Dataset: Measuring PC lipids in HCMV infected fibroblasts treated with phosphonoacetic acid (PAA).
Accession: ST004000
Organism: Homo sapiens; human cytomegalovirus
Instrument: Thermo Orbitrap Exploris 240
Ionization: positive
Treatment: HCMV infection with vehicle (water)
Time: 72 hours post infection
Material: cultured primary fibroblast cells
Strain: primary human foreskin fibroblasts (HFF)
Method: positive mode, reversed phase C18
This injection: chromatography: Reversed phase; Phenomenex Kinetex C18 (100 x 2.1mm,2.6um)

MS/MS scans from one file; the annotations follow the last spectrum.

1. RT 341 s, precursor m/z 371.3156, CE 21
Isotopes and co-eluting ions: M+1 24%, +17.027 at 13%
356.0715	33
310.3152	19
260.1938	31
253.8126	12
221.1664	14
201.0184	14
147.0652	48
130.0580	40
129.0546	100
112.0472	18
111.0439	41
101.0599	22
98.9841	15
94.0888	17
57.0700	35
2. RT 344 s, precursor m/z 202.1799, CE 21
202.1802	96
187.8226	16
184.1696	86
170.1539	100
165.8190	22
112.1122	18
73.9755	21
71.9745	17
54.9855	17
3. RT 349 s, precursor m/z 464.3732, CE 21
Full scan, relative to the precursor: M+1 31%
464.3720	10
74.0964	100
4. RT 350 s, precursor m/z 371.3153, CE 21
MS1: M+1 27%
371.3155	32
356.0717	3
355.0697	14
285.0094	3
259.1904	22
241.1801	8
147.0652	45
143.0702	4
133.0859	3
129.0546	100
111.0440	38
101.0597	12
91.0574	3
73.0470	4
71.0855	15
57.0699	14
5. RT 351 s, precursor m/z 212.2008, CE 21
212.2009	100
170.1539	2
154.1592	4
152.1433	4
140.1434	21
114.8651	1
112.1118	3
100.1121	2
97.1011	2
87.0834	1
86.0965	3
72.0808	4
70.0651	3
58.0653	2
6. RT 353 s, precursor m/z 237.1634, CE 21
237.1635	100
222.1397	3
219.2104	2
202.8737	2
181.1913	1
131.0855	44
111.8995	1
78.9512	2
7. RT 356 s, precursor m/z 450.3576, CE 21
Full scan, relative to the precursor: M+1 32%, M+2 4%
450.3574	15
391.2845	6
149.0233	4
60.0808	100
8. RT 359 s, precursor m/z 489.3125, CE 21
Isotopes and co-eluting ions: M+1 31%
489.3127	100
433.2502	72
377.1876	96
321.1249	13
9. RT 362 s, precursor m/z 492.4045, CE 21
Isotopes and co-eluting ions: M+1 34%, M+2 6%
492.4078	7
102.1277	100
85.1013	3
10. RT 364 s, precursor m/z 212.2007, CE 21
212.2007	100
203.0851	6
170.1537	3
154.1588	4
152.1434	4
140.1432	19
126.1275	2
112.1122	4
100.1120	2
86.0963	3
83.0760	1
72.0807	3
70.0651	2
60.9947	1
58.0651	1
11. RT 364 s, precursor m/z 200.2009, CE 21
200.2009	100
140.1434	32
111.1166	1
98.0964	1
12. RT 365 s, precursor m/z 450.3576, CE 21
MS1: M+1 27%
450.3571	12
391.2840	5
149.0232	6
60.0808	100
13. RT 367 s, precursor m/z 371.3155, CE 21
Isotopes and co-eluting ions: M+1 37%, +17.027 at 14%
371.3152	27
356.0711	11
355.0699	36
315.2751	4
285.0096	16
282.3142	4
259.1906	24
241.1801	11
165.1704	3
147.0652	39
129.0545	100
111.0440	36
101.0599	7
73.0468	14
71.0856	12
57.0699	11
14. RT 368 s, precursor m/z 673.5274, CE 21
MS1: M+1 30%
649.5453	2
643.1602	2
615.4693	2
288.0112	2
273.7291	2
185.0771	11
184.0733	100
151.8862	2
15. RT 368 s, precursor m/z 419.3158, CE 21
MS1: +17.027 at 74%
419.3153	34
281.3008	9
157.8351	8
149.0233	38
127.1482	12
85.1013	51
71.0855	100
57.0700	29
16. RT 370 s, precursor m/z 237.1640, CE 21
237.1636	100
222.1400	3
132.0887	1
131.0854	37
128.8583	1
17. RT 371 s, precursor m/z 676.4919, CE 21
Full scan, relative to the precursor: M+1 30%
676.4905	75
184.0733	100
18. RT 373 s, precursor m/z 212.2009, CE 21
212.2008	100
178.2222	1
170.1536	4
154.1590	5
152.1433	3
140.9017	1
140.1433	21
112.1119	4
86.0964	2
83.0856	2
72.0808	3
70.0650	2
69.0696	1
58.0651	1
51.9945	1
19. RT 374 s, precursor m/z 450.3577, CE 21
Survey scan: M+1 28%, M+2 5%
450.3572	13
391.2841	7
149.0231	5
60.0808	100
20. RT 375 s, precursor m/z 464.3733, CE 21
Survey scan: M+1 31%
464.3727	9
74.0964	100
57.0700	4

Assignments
1 (371.3156): Ion formula C22H43O4+; adduct and structure open.
Peaks:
- 57.0700 C4H9+
- 101.0599 C5H9O2+
- 111.0439 C6H7O2+
- 129.0546 C6H9O3+
- 147.0652 C6H11O4+
2 (202.1799): C11H24NO2+; most likely C11H23NO2 as [M+H]+. No structure assigned.
Peaks:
- 112.1122 C7H14N+ loss of C4H10O2
- 170.1539 C10H20NO+ loss of CH4O
- 184.1696 C11H22NO+ loss of H2O
- 202.1802 C11H24NO2+ precursor
Chance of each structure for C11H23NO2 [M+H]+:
- 11-aminoundecanoicacid, NCCCCCCCCCCC(=O)O 0.10
- none of these 0.90
3 (464.3732): Ion formula probably C28H50NO4+.
Peaks:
- 74.0964 C4H12N+
- 464.3720 C28H50NO4+ precursor
4 (371.3153): Neutral formula C22H42O4 ([M+H]+); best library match Di(2-ethylhexyl) adipate, SMILES CCCCC(CC)COC(=O)CCCCC(=O)OCC(CC)CCCC.
Peaks:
- 57.0699 C4H9+ (piece *CCCC)
- 71.0855 C5H11+
- 101.0597 C5H9O2+
- 111.0440 C6H7O2+
- 129.0546 C6H9O3+
- 147.0652 C6H11O4+
- 241.1801 C14H25O3+ (piece *C(=O)CCCCC(=O)OCC(CC)CCCC)
- 259.1904 C14H27O4+ (piece *OC(=O)CCCCC(=O)OCC(CC)CCCC)
- 371.3155 C22H43O4+ precursor
5 (212.2008): Ion formula C13H26NO+; adduct and structure open.
Peaks:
- 58.0653 C3H8N+
- 70.0651 C4H8N+
- 72.0808 C4H10N+
- 86.0965 C5H12N+
- 97.1011 C7H13+
- 100.1121 C6H14N+
- 112.1118 C7H14N+
- 140.1434 C9H18N+ loss of C4H8O
- 152.1433 C10H18N+ loss of C3H8O
- 154.1592 C10H20N+ loss of C3H6O
- 170.1539 C10H20NO+ loss of C3H6
- 212.2009 C13H26NO+ precursor
6 (237.1634): Ion formula C18H21+; adduct and structure open.
Peaks:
- 131.0855 C10H11+
- 237.1635 C18H21+ precursor
Chance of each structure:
- 1,1-bis(3,5-dimethylphenyl)ethanol, Cc1cc(C)cc(C(C)(O)c2cc(C)cc(C)c2)c1 as [M+H-H2O]+ 0.08
- 4-[1-(3,4-dimethylphenyl)ethenyl]-1,2-dimethylbenzene, C=C(c1ccc(C)c(C)c1)c1ccc(C)c(C)c1 as [M+H]+ 0.05
- 1-[1-(3,5-dimethylphenyl)ethenyl]-3,5-dimethylbenzene, C=C(c1cc(C)cc(C)c1)c1cc(C)cc(C)c1 as [M+H]+ 0.04
- 1,1-bis(2,5-dimethylphenyl)ethanol, Cc1ccc(C)c(C(C)(O)c2cc(C)ccc2C)c1 as [M+H-H2O]+ 0.03
- none of these 0.80
7 (450.3576): Ion formula C27H48NO4+; adduct and structure open.
Peaks:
- 60.0808 C3H10N+
- 149.0233 C8H5O3+
- 391.2845 C24H39O4+ loss of C3H9N
- 450.3574 C27H48NO4+ precursor
8 (489.3125): C29H46O4P+; most likely C29H45O4P as [M+H]+. No structure assigned.
Peaks:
- 321.1249 C17H22O4P+
- 377.1876 C21H30O4P+
- 433.2502 C25H38O4P+ loss of C4H8
- 489.3127 C29H46O4P+ precursor
Chance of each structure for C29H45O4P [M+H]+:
- bis(2,4-ditert-butylphenyl) methyl phosphate, COP(=O)(Oc1ccc(C(C)(C)C)cc1C(C)(C)C)Oc1ccc(C(C)(C)C)cc1C(C)(C)C 0.21
- none of these 0.79
9 (492.4045): Ion formula probably C30H54NO4+.
10 (212.2007): Ion formula C13H26NO+; adduct and structure open.
Peaks:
- 58.0651 C3H8N+
- 70.0651 C4H8N+
- 72.0807 C4H10N+
- 86.0963 C5H12N+
- 100.1120 C6H14N+
- 112.1122 C7H14N+
- 126.1275 C8H16N+ loss of C5H10O
- 140.1432 C9H18N+ loss of C4H8O
- 152.1434 C10H18N+ loss of C3H8O
- 154.1588 C10H20N+ loss of C3H6O
- 170.1537 C10H20NO+ loss of C3H6
- 212.2007 C13H26NO+ precursor
11 (200.2009): Ion formula C12H26NO+; adduct and structure open.
Peaks:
- 140.1434 C9H18N+ loss of C3H8O
- 200.2009 C12H26NO+ precursor
12 (450.3576): Ion formula C27H48NO4+; adduct and structure open.
Peaks:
- 60.0808 C3H10N+
- 149.0232 C8H5O3+
- 391.2840 C24H39O4+ loss of C3H9N
- 450.3571 C27H48NO4+ precursor
13 (371.3155): Best structure, with high confidence: Di(2-ethylhexyl) adipate, CCCCC(CC)COC(=O)CCCCC(=O)OCC(CC)CCCC (C22H42O4, [M+H]+). Class: Fatty Acyls.
Peaks:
- 57.0699 C4H9+ (piece *CCCC)
- 71.0856 C5H11+
- 101.0599 C5H9O2+
- 111.0440 C6H7O2+
- 129.0545 C6H9O3+
- 147.0652 C6H11O4+
- 241.1801 C14H25O3+ (piece *C(=O)CCCCC(=O)OCC(CC)CCCC)
- 259.1906 C14H27O4+ (piece *OC(=O)CCCCC(=O)OCC(CC)CCCC)
- 371.3152 C22H43O4+ precursor
Chance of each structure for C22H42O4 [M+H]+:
- Di(2-ethylhexyl) adipate, CCCCC(CC)COC(=O)CCCCC(=O)OCC(CC)CCCC 0.90
- Dioctyl adipate, CCCCCCCCOC(=O)CCCCC(=O)OCCCCCCCC 0.03
- none of these 0.07
14 (673.5274): sphingomyelin; SM 32:2;O2; C37H73N2O6P; [M+H]+.
Peaks:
- 184.0733 C5H15NO4P+
15 (419.3158): Ion formula C26H43O4+; adduct and structure open. Class: Benzene and substituted derivatives.
Peaks:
- 57.0700 C4H9+
- 71.0855 C5H11+
- 85.1013 C6H13+
- 127.1482 C9H19+
- 149.0233 C8H5O3+
- 419.3153 C26H43O4+ precursor
16 (237.1640): Ion formula C18H21+; adduct and structure open.
Peaks:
- 131.0854 C10H11+
- 237.1636 C18H21+ precursor
17 (676.4919): Lipid PC 28:1 (C36H70NO8P, [M+H]+); chains and positions are not fixed.
Peaks:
- 184.0733 C5H15NO4P+
- 676.4905 C36H71NO8P+ precursor
18 (212.2009): Ion formula C13H26NO+; adduct and structure open.
Peaks:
- 58.0651 C3H8N+
- 69.0696 C5H9+
- 70.0650 C4H8N+
- 72.0808 C4H10N+
- 83.0856 C6H11+
- 86.0964 C5H12N+
- 112.1119 C7H14N+
- 140.1433 C9H18N+ loss of C4H8O
- 152.1433 C10H18N+ loss of C3H8O
- 154.1590 C10H20N+ loss of C3H6O
- 170.1536 C10H20NO+ loss of C3H6
- 212.2008 C13H26NO+ precursor
19 (450.3577): Ion formula C27H48NO4+; adduct and structure open.
Peaks:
- 60.0808 C3H10N+
- 149.0231 C8H5O3+
- 391.2841 C24H39O4+ loss of C3H9N
- 450.3572 C27H48NO4+ precursor
20 (464.3733): Ion formula probably C28H50NO4+.
Peaks:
- 74.0964 C4H12N+
- 464.3727 C28H50NO4+ precursor
